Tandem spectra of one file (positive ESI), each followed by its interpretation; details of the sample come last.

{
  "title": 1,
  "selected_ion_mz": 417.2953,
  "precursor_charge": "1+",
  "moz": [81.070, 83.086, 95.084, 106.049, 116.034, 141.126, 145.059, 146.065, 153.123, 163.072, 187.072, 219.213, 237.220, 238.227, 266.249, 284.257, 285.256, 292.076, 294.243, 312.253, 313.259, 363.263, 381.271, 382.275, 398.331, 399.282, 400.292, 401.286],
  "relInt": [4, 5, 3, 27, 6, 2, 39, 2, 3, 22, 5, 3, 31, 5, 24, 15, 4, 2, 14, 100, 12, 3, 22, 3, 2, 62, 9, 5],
  "label": ["", "C6H11+", "", "C3H8NO3+", "C4H6NO3+", "", "C5H9N2O3+", "", "", "C5H11N2O4+", "", "", "C16H29O+", "", "", "C17H34NO2+", "", "", "C18H32NO2+", "C18H34NO3+", "", "", "C21H37N2O4+ (2 H2O lost)", "", "", "C21H39N2O5+ (H2O lost)", "", ""]
}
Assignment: Likely formula C21H40N2O6 ([M+H]+, ion C21H41N2O6+). Likely class: Carboxylic acids and derivatives. Elutes at 4.5 min.
Structure candidates for C21H40N2O6 [M+H]+, most likely first: CCCCCCCCCCCCCC(O)CC(=O)NCC(=O)NC(CO)C(=O)O (in silico) (20%); CC(C)CCCCCCCCCCC(O)CC(=O)NCC(=O)NC(CO)C(=O)O (in silico) (4%); something else (76%)

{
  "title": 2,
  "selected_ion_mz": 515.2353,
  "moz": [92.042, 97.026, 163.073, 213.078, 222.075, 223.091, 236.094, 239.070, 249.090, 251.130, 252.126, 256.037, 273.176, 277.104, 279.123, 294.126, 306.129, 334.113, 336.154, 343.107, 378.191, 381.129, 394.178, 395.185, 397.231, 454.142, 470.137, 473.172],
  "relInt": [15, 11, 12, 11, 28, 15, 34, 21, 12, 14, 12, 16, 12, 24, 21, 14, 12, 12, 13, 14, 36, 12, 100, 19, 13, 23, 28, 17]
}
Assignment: Not annotated. Elutes at 4.7 min.

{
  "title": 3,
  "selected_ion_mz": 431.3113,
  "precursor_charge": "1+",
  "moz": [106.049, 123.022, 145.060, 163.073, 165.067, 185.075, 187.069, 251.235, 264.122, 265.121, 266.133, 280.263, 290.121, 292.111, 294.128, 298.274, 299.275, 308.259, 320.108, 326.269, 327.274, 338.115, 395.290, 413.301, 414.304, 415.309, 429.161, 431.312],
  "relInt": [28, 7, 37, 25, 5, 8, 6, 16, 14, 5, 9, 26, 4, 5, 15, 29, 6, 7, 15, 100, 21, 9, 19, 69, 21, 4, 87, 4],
  "label": ["C3H8NO3+", "", "C5H9N2O3+", "", "", "C4H13N2O6+", "", "C17H31O+", "", "", "", "C18H34NO+", "", "", "", "C18H36NO2+", "", "C19H34NO2+", "", "C19H36NO3+", "", "", "C22H39N2O4+ (2 H2O lost)", "C22H41N2O5+ (H2O lost)", "", "", "", "precursor"]
}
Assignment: Likely formula C22H42N2O6 ([M+H]+, ion C22H43N2O6+). Likely class: Carboxylic acids and derivatives. Elutes at 4.8 min.
Structure candidates for C22H42N2O6 [M+H]+, most likely first: N-3-hydroxy-13-methyl-hexadecanoyl glycyl-serine, CC(C)CCCCCCCCCCCC(O)CC(=O)NCC(=O)NC(CO)C(=O)O (30%); CCCCCCCCCCCCCCC(O)CC(=O)NCC(=O)NC(CO)C(=O)O (in silico) (6%); CCCC(C)CCCCCCCCCC(O)CC(=O)NCC(=O)NC(CO)C(=O)O (4%); something else (60%)

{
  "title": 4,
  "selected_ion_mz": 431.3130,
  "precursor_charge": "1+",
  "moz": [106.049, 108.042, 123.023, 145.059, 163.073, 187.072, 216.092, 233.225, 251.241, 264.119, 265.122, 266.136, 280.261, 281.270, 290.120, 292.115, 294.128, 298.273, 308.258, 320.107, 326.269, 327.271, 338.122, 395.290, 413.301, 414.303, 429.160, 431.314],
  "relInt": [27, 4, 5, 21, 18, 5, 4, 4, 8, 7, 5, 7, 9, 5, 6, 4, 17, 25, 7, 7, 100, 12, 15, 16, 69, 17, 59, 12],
  "label": ["C3H8NO3+", "", "", "C5H9N2O3+", "", "", "", "C17H29+", "", "", "", "", "C18H34NO+", "", "", "", "", "C18H36NO2+", "C19H34NO2+", "", "C19H36NO3+", "", "", "C22H39N2O4+ (2 H2O lost)", "C22H41N2O5+ (H2O lost)", "", "", "precursor"]
}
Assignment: Likely formula C22H42N2O6 ([M+H]+, ion C22H43N2O6+). Elutes at 4.8 min.
Structure candidates for C22H42N2O6 [M+H]+, most likely first: N-3-hydroxy-13-methyl-hexadecanoyl glycyl-serine, CC(C)CCCCCCCCCCCC(O)CC(=O)NCC(=O)NC(CO)C(=O)O (30%); CCCCCCCCCCCCCCC(O)CC(=O)NCC(=O)NC(CO)C(=O)O (in silico) (6%); CCCC(C)CCCCCCCCCC(O)CC(=O)NCC(=O)NC(CO)C(=O)O (4%); something else (60%)

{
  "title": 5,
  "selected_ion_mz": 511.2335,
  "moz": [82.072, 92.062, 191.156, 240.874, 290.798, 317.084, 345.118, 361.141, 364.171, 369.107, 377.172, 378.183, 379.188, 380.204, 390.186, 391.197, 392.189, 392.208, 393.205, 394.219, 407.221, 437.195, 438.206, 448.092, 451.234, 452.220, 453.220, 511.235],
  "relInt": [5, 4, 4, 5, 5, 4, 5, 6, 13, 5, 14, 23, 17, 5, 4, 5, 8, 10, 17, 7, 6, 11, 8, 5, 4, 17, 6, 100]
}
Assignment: No confident match or formula. Elutes at 5.0 min.

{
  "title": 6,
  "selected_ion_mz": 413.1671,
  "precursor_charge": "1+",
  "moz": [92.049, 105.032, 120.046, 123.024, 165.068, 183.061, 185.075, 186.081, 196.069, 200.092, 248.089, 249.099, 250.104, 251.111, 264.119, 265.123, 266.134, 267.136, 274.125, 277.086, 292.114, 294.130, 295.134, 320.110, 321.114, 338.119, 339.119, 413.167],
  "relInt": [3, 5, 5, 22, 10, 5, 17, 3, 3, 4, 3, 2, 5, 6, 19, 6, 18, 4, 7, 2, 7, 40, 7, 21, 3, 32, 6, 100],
  "label": ["C6H6N+", "", "C4H7FNO2+", "C7H4FO+", "", "", "C13H10F+", "", "", "C9H14NO4+", "", "", "", "", "", "", "", "", "", "C15H14FO4+", "", "", "", "C14H17F3NO4+ (C6H7N lost)", "", "C17H18F2NO4+ (C3H6FN lost)", "C18H18F3O3+ (C2H6N2O lost)", "precursor"]
}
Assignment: Ion C20H24F3N2O4+; neutral C20H23F3N2O4, RDBE 9; structure open. Elutes at 5.0 min.

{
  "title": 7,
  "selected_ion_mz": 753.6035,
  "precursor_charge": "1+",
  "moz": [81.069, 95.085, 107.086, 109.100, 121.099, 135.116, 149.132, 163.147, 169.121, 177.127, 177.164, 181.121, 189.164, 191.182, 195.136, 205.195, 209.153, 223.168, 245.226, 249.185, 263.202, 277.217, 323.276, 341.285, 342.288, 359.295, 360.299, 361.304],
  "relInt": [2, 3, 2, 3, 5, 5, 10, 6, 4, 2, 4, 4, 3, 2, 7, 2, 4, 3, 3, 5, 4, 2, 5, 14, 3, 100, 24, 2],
  "label": ["", "", "", "", "", "C10H15+", "C11H17+", "C12H19+", "C10H17O2+", "", "", "", "", "", "C12H19O2+", "", "C13H21O2+", "", "", "C16H25O2+", "", "", "", "", "", "C24H39O2+", "", ""]
}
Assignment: The ion is C48H81O6+. Elutes at 5.2 min.

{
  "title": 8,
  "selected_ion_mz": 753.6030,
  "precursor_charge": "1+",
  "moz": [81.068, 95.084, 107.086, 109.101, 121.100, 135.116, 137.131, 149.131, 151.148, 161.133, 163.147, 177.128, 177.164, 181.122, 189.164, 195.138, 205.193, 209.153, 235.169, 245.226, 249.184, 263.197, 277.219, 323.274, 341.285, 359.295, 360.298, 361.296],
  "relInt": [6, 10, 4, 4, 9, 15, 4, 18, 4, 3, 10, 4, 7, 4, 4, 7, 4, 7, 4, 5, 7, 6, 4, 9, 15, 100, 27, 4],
  "label": ["", "", "", "C8H13+", "C9H13+", "C10H15+", "", "C11H17+", "", "", "C12H19+", "", "C13H21+", "", "", "C12H19O2+", "", "C13H21O2+", "", "C18H29+", "C16H25O2+", "", "", "", "C24H37O+", "C24H39O2+", "", ""]
}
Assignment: The ion is C48H81O6+. Likely class: Steroids and steroid derivatives. Elutes at 5.2 min.

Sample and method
Species: Homo sapiens
Mass spectrometer: maXis
Material: feces
Extract: methanol-water (1:1)
Method: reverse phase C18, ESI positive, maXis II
Clinical group: healthy
Data set: twin study
Repository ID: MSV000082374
